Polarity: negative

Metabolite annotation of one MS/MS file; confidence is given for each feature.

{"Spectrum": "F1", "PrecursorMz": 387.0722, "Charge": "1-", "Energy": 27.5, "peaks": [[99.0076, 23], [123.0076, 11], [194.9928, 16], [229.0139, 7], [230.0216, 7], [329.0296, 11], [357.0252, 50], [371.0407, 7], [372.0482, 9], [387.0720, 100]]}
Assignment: C19H15O9-; most likely C19H16O9 as [M-H]-. No structure assigned.
Possible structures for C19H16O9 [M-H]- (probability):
- COC1=C(O)C(=O)c2c(oc(-c3ccc(OC)c(OC)c3)c(OC)c2=O)C1=O: 0.13
- other: 0.87
Assigned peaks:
- 387.0720 C19H15O9- precursor
- 372.0482 C18H12O9-•
- 371.0407 C18H11O9-
- 357.0252 C17H9O9-
- 329.0296 C16H9O8-

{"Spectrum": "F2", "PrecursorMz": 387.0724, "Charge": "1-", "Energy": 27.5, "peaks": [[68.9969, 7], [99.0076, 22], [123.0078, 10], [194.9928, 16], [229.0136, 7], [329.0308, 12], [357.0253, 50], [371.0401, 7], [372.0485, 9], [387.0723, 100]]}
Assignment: C19H15O9-; most likely C19H16O9 as [M-H]-. No structure assigned.
Possible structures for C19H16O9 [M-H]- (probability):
- COC1=C(O)C(=O)c2c(oc(-c3ccc(OC)c(OC)c3)c(OC)c2=O)C1=O: 0.13
- other: 0.87
Assigned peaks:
- 387.0723 C19H15O9- precursor
- 372.0485 C18H12O9-•
- 371.0401 C18H11O9-
- 357.0253 C17H9O9-
- 329.0308 C16H9O8-

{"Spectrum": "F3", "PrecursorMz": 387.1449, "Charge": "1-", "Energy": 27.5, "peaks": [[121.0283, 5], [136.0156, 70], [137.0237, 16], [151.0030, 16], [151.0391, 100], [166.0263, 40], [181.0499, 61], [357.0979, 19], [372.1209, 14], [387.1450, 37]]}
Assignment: Medioresil, COc1cc(C2OCC3C(c4cc(OC)c(O)c(OC)c4)OCC23)ccc1O or a close isomer (C21H24O7, [M-H]-). Class: Furanoid lignans.
Possible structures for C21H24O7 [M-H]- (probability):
- Medioresil, COc1cc(C2OCC3C(c4cc(OC)c(O)c(OC)c4)OCC23)ccc1O: 0.29
- other: 0.71
Assigned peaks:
- 387.1450 C21H23O7- precursor
- 372.1209 C20H20O7-•
- 357.0979 C19H17O7-
- 181.0499 C9H9O4-
- 166.0263 C8H6O4-•
- 151.0391 C8H7O3-
- 137.0237 C7H5O3-
- 136.0156 C7H4O3-•
